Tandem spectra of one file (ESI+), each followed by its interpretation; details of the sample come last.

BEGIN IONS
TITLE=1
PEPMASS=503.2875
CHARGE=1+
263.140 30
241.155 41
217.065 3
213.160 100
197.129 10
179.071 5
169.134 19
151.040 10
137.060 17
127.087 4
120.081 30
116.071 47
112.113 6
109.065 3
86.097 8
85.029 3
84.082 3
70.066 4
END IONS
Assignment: The ion is C26H39N4O6+. Retention 11.3 min.
Peak formulas, by exact mass: 70.066 C4H8N+; 86.097 C5H12N+; 112.113 C7H14N+; 116.071 C5H10NO2+; 120.081 C8H10N+; 137.060 C8H9O2+; 151.040 C8H7O3+; 169.134 C9H17N2O+; 179.071 C10H11O3+; 197.129 C10H17N2O2+; 213.160 C11H21N2O2+; 241.155 C12H21N2O3+; 263.140 C14H19N2O3+

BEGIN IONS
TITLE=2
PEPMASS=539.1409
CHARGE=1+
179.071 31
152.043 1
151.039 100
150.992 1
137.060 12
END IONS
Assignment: Ion formula probably C24H27O14+. Retention 11.3 min.
Peak formulas, by exact mass: 137.060 C8H9O2+; 151.039 C8H7O3+; 179.071 C10H11O3+
Candidates for C24H26O14 [M+H]+, with the chance of each: Tarenninoside G, COc1cc(C(=O)OC2C(O)C(CO)OC(OC3OC=C(C(=O)O)C4CC=C(C(=O)O)C34)C2O)ccc1O, p=0.09; Tarenninoside C, COc1cc(C(=O)OCC2OC(OC3OC=C(C(=O)O)C4CC=C(C(=O)O)C34)C(O)C(O)C2O)ccc1O, p=0.09; not listed, p=0.82

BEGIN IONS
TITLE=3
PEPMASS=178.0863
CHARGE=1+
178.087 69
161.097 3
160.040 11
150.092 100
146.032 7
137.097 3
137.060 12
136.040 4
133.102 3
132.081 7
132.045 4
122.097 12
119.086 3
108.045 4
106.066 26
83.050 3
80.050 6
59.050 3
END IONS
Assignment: The ion is C10H12NO2+. Retention 11.3 min.
Peak formulas, by exact mass: 80.050 C5H6N+ (C5H6O2 lost); 106.066 C7H8N+ (C3H4O2 lost); 108.045 C6H6NO+ (C4H6O lost); 122.097 C8H12N+ (C2O2 lost); 132.081 C9H10N+ (CH2O2 lost); 137.060 C8H9O2+ (C2H3N lost); 150.092 C9H12NO+ (CO lost); 178.087 precursor

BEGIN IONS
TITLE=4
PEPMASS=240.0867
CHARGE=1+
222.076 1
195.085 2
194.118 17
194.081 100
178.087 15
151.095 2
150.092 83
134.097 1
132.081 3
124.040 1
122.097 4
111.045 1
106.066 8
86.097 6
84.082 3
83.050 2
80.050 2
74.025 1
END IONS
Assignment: Ion C11H14NO5+, likely [M+H]+ of C11H13NO5; structure open. Retention 11.3 min.
Peak formulas, by exact mass: 106.066 C7H8N+; 150.092 C9H12NO+ (C2H2O4 lost); 178.087 C10H12NO2+ (CH2O3 lost); 194.081 C10H12NO3+ (CH2O2 lost)

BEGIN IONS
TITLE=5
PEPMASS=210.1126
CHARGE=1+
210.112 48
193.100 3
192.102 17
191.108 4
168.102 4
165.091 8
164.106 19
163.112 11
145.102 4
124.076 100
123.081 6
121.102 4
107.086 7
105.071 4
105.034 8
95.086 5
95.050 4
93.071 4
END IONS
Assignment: Ion C11H16NO3+, likely [M+H]+ of C11H15NO3; structure open. Retention 11.3 min.
Peak formulas, by exact mass: 95.086 C7H11+; 105.034 C7H5O+; 105.071 C8H9+; 107.086 C8H11+; 123.081 C8H11O+ (C3H5NO2 lost); 124.076 C7H10NO+ (C4H6O2 lost); 165.091 C10H13O2+ (CH3NO lost); 210.112 precursor

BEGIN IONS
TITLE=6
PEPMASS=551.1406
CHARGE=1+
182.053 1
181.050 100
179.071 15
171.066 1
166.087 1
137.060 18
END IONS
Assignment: The ion is C25H27O14+. Retention 11.3 min.
Peak formulas, by exact mass: 137.060 C8H9O2+; 179.071 C10H11O3+; 181.050 C9H9O4+

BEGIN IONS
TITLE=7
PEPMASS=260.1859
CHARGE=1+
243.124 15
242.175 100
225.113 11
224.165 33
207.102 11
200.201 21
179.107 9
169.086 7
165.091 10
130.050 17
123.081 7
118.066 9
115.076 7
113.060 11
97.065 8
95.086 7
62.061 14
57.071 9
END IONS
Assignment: The ion is C13H26NO4+. Retention 11.3 min.
Peak formulas, by exact mass: 57.071 C4H9+; 62.061 C2H8NO+; 95.086 C7H11+; 97.065 C6H9O+; 113.060 C6H9O2+; 115.076 C6H11O2+; 118.066 C8H8N+; 123.081 C8H11O+; 130.050 C5H8NO3+; 165.091 C10H13O2+ (C3H13NO2 lost); 179.107 C11H15O2+ (C2H11NO2 lost); 224.165 C13H22NO2+ (2 H2O lost); 242.175 C13H24NO3+ (H2O lost)

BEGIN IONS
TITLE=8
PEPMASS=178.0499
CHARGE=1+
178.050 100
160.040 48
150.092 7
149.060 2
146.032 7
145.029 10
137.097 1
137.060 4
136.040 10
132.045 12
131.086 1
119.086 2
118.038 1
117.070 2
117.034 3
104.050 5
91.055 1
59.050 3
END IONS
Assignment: Ion C9H8NO3+, likely [M+H]+ of C9H7NO3; structure open. Retention 11.2 min.
Peak formulas, by exact mass: 104.050 C7H6N+ (C2H2O3 lost); 117.034 C8H5O+ (CH3NO2 lost); 132.045 C8H6NO+ (CH2O2 lost); 136.040 C7H6NO2+ (C2H2O lost); 160.040 C9H6NO2+ (H2O lost); 178.050 precursor

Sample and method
Organism: Mus musculus
Mass spectrometer: Q-Exactive
Study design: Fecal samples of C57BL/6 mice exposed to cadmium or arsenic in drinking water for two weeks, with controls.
This injection: medium: drinking water; method: nanoLC Q-Exactive positive DDA; material: feces; time: 2 weeks exposure; strain: C57BL/6
Title: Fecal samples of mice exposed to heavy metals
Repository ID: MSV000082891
